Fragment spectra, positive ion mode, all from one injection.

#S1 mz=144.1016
84.044 23 C4H6NO+ (C3H8O lost)
84.081 32 C5H10N+ (C2H4O2 lost)
84.960 29
85.028 5 C4H5O2+ (C3H9N lost)
98.060 18 C5H8NO+ (C2H6O lost)
98.096 4
99.044 23 C5H7O2+ (C2H7N lost)
102.970 9
112.076 100 C6H10NO+ (CH4O lost)
120.981 8
126.055 5
144.102 76 precursor
Result: Ion formula C7H14NO2+; adduct and structure open. Estimated probability 0.99. tR 0.7 min.

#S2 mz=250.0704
158.060 10 C10H8NO+ (C2H4O4 lost)
160.076 17 C10H10NO+ (C2H2O4 lost)
162.055 55 C9H8NO2+ (C3H4O3 lost)
176.070 30 C10H10NO2+ (C2H2O3 lost)
204.065 100 C11H10NO3+ (CH2O2 lost)
222.076 53 C11H12NO4+ (CO lost)
232.060 7 C12H10NO4+ (H2O lost)
232.096 2
250.070 72 precursor
Result: Ion C12H12NO5+, likely [M+H]+ of C12H11NO5; structure open. Estimated probability 0.78. tR 0.8 min.

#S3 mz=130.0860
84.044 11 C4H6NO+ (C2H6O lost)
84.081 5 C5H10N+ (CH2O2 lost)
85.028 91 C4H5O2+ (C2H7N lost)
87.004 8
112.075 8 C6H10NO+ (H2O lost)
113.963 3
130.086 100 precursor
Result: Ion formula C6H12NO2+; adduct and structure open. Estimated probability 1.00. tR 0.9 min.
Possible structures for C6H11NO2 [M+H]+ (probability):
  N-ethyl-4-hydroxybut-2-enamide, CCNC(=O)C=CCO 0.15
  not listed 0.85

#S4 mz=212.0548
80.050 23 C5H6N+ (C4H4O5 lost)
81.033 4 C5H5O+ (C4H5NO4 lost)
92.049 6 C6H6N+ (C3H4O5 lost)
94.029 7 C5H4NO+ (C4H6O4 lost)
94.065 3
96.044 40 C5H6NO+ (C4H4O4 lost)
99.008 2
110.060 2
112.039 2
120.044 59 C7H6NO+ (C2H4O4 lost)
124.039 67 C6H6NO2+ (C3H4O3 lost)
138.055 89 C7H8NO2+ (C2H2O3 lost)
138.090 3
148.039 10 C8H6NO2+ (CH2O2 + H2O lost)
152.070 3
166.050 100 C8H8NO3+ (CH2O2 lost)
166.086 17
167.070 2
171.113 4
184.060 31 C8H10NO4+ (CO lost)
184.095 4
194.044 9 C9H8NO4+ (H2O lost)
194.081 15
194.117 2
212.057 4 precursor
Result: Ion C9H10NO5+, likely [M+H]+ of C9H9NO5; structure open. Estimated probability 0.93. tR 0.9 min.

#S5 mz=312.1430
85.028 11 C4H5O2+
87.031 13
88.039 4 C3H6NO2+
91.054 16 C7H7+
96.044 7 C5H6NO+
103.054 5 C8H7+
105.070 7 C8H9+
107.049 4 C7H7O+
112.076 4 C6H10NO+
115.075 9 C6H11O2+ (C9H11NO4 lost)
120.081 45 C8H10N+ (C7H12O6 lost)
130.065 12 C9H8N+ (C6H14O6 lost)
131.049 6 C9H7O+ (C6H15NO5 lost)
132.044 13 C8H6NO+ (C7H16O5 lost)
132.081 37 C9H10N+ (C6H12O6 lost)
139.039 7 C7H7O3+ (C8H15NO3 lost)
144.081 8 C10H10N+ (C5H12O6 lost)
145.073 40
162.091 8 C10H12NO+ (C5H10O5 lost)
163.039 40 C9H7O3+ (C6H15NO3 lost)
166.086 10 C9H12NO2+ (C6H10O4 lost)
169.133 5
174.091 9 C11H12NO+ (C4H10O5 lost)
178.086 11 C10H12NO2+ (C5H10O4 lost)
180.088 5
180.102 4
190.086 5 C11H12NO2+ (C4H10O4 lost)
212.107 9 C14H14NO+ (CH8O5 lost)
230.117 12 C14H16NO2+ (CH6O4 lost)
248.128 98 C14H18NO3+ (CH2O2 + H2O lost)
258.112 5 C15H16NO3+ (3 H2O lost)
266.138 7 C14H20NO4+ (CH2O2 lost)
276.122 86 C15H18NO4+ (2 H2O lost)
289.048 4
294.133 100 C15H20NO5+ (H2O lost)
312.147 6 precursor
Result: Ion C15H22NO6+, likely [M+H]+ of C15H21NO6; structure open. Estimated probability 0.97. tR 1.0 min.
Possible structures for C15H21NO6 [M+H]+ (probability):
  CC1OC(O)(CNC(Cc2ccccc2)C(=O)O)C(O)C1O (in silico) 0.13
  not listed 0.87

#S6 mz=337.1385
81.034 8 C5H5O+
96.044 7 C5H6NO+
97.028 10 C5H5O2+
111.044 7 C6H7O2+
114.091 23 C6H12NO+
130.065 24 C9H8N+
132.081 19 C9H10N+
142.050 18 C6H8NO3+ (C10H13NO3 lost)
144.081 19 C10H10N+ (C6H11NO6 lost)
146.060 57 C9H8NO+ (C7H13NO5 lost)
156.081 30 C11H10N+ (C5H11NO6 lost)
158.081 69 C7H12NO3+ (C9H9NO3 lost)
168.080 21 C12H10N+ (C4H11NO6 lost)
170.059 7 C11H8NO+ (C5H13NO5 lost)
183.091 16 C12H11N2+ (C4H10O6 lost)
184.075 9 C12H10NO+ (C4H11NO5 lost)
188.055 23 C7H10NO5+ (C9H11NO lost)
188.070 100 C11H10NO2+ (C5H11NO4 lost)
194.081 8 C10H12NO3+ (C6H9NO3 lost)
202.086 17 C12H12NO2+ (C4H9NO4 lost)
208.060 27 C10H10NO4+ (C6H11NO2 lost)
210.091 10 C14H12NO+ (C2H9NO5 lost)
228.104 10
229.097 67 C13H13N2O2+ (C3H8O4 lost)
238.069 10
246.112 17 C14H16NO3+ (C2H5NO3 lost)
253.118 23 C12H17N2O4+ (C4H4O2 lost)
254.081 7 C15H12NO3+ (CH9NO3 lost)
256.080 8
271.107 15 C15H15N2O3+ (CH6O3 lost)
273.122 12 C15H17N2O3+ (CH2O2 + H2O lost)
301.115 13
301.140 22
302.101 56 C16H16NO5+ (H2O + NH3 lost)
319.126 24
337.141 15 precursor
Result: Ion formula C16H21N2O6+; adduct and structure open. Estimated probability 1.00. tR 1.0 min.

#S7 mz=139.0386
93.033 3 C6H5O+ (CH2O2 lost)
93.070 3
95.049 2 C6H7O+ (CO2 lost)
96.081 5
97.065 3
111.044 12 C6H7O2+ (CO lost)
121.028 100 C7H5O2+ (H2O lost)
139.039 74 precursor
Result: [M+H]+ of Salicylic acid (C7H6O3); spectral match. O=C(O)c1ccccc1O Regioisomers cannot be ruled out by MS2. Compound class: Benzene and substituted derivatives. tR 1.1 min.

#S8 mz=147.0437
91.054 33 C7H7+ (C2O2 lost)
119.049 100 C8H7O+ (CO lost)
147.044 96 precursor
Result: Ion formula C9H7O2+; adduct and structure open. Estimated probability 1.00. tR 1.1 min.

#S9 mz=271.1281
84.044 5 C4H6NO+ (C8H13NO4 lost)
85.029 3
112.075 93 C6H10NO+ (C6H9NO4 lost)
124.076 3
130.086 3
152.070 38 C8H10NO2+ (C4H9NO3 lost)
158.081 60 C7H12NO3+ (C5H7NO2 lost)
180.065 100 C9H10NO3+ (C3H9NO2 lost)
189.054 5 C11H9O3+ (CH10N2O2 lost)
207.065 3
225.123 14 C11H17N2O3+ (CH2O2 lost)
226.071 9 C10H12NO5+ (C2H7N lost)
253.118 3
271.131 8 precursor
Result: Ion C12H19N2O5+, likely [M+H]+ of C12H18N2O5; structure open. Estimated probability 0.87. tR 1.1 min.
Possible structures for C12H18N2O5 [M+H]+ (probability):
  C#CCC(NC(=O)CCC(NCC)C(=O)O)C(=O)O (in silico) 0.13
  C#CCC(NC(=O)CCC(C(=O)O)N(C)C)C(=O)O (in silico) 0.05
  not listed 0.82

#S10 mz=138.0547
82.073 1
94.028 1
96.044 6 C5H6NO+ (C2H2O lost)
110.060 2 C6H8NO+ (CO lost)
110.068 2
112.039 1
120.044 34 C7H6NO+ (H2O lost)
138.055 100 precursor
Result: Ion formula C7H8NO2+; adduct and structure open. Estimated probability 1.00. tR 1.2 min.

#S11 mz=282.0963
96.044 3
136.075 2
191.034 100 C10H7O4+ (C3H9NO2 lost)
193.049 3
219.029 5 C11H7O5+ (C2H9NO lost)
264.086 19 C13H14NO5+ (H2O lost)
282.097 18 precursor
Result: Ion formula C13H16NO6+; adduct and structure open. Estimated probability 0.99. tR 1.2 min.

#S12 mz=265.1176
108.044 3
112.075 22 C6H10NO+ (C7H7NO3 lost)
114.091 3
118.065 4
120.080 3
136.075 2
146.060 6 C9H8NO+ (C4H9NO3 lost)
147.068 6
148.075 12 C9H10NO+ (C4H7NO3 lost)
158.081 39 C7H12NO3+ (C6H5NO lost)
164.070 3
192.065 100 C10H10NO3+ (C3H7NO lost)
194.081 21 C10H12NO3+ (C3H5NO lost)
219.084 2
219.113 4 C12H15N2O2+ (CH2O2 lost)
237.123 4
265.118 18 precursor
Result: Ion formula C13H17N2O4+; adduct and structure open. Estimated probability 0.99. tR 1.3 min.

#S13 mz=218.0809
172.075 19 C11H10NO+ (CH2O2 lost)
183.101 5
200.070 100 C12H10NO2+ (H2O lost)
218.081 36 precursor
Result: Ion C12H12NO3+, likely [M+H]+ of C12H11NO3; structure open. Estimated probability 0.87. tR 1.3 min.

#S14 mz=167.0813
84.960 47
93.070 2
102.970 13
107.085 2
108.068 2
109.065 2
120.981 11
121.076 43 C7H9N2+ (CH2O2 lost)
121.100 1
122.084 8 C7H10N2+•
123.091 2
138.991 2
139.075 1
143.997 3
149.071 56 C8H9N2O+ (H2O lost)
149.096 1
167.081 100 precursor
Result: Ion C8H11N2O2+, likely [M+H]+ of C8H10N2O2; structure open. Estimated probability 0.93. tR 1.3 min.

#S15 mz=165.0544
91.054 6 C7H7+ (C2H2O3 lost)
119.049 23 C8H7O+ (CH2O2 lost)
123.044 4 C7H7O2+ (C2H2O lost)
147.044 100 C9H7O2+ (H2O lost)
165.054 27 precursor
Result: Ion formula C9H9O3+; adduct and structure open. Estimated probability 1.00. tR 1.3 min.

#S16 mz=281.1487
88.039 5 C3H6NO2+ (C11H15NO2 lost)
90.055 20 C3H8NO2+ (C11H13NO2 lost)
96.044 81 C5H6NO+ (C9H15NO3 lost)
97.065 4 C6H9O+ (C8H12N2O3 lost)
98.060 5 C5H8NO+ (C9H13NO3 lost)
139.039 12 C7H7O3+ (C7H14N2O lost)
140.107 4 C8H14NO+ (C6H7NO3 lost)
147.091 3
186.113 2
217.049 4
235.060 2
235.144 5 C13H19N2O2+ (CH2O2 lost)
281.149 100 precursor
Result: Best ion formula, uncertain: C14H21N2O4+. Estimated probability 0.60. tR 1.3 min.

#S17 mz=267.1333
76.039 4 C2H6NO2+ (C11H13NO2 lost)
84.081 1
86.096 1
96.044 49 C5H6NO+ (C8H13NO3 lost)
97.065 1
114.091 16 C6H12NO+ (C7H7NO3 lost)
126.091 2
136.039 1
154.050 1
204.065 2
221.128 46 C12H17N2O2+ (CH2O2 lost)
267.133 100 precursor
Result: Ion C13H19N2O4+, likely [M+H]+ of C13H18N2O4; structure open. Class: Carboxylic acids and derivatives. Estimated probability 0.74. tR 1.4 min.
Possible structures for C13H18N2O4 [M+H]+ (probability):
  4-methyl-2-[(2-pyridin-3-yloxyacetyl)amino]pentanoic acid, CC(C)CC(NC(=O)COc1cccnc1)C(=O)O 0.24
  not listed 0.76

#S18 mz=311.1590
96.044 79 C5H6NO+
97.065 4 C6H9O+
102.055 15 C4H8NO2+
110.060 2
120.065 21 C4H10NO3+ (C11H13NO2 lost)
128.070 3
156.066 2
249.159 2
265.153 3
267.133 5 C13H19N2O4+ (C2H4O lost)
311.159 100 precursor
Result: Ion C15H23N2O5+; neutral C15H22N2O5, RDBE 6; structure open. tR 1.4 min.

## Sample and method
Mass spectrometer: Q Exactive
Preparation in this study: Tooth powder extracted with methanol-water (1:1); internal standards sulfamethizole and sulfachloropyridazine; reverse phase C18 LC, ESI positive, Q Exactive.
Run details: extract: methanol-water (1:1); run type: standard; material: tea stain extract; method: C18 reverse phase, ESI positive, Q Exactive
Data set: phase2 1000 teeth
Tags: Teeth, Stains
Repository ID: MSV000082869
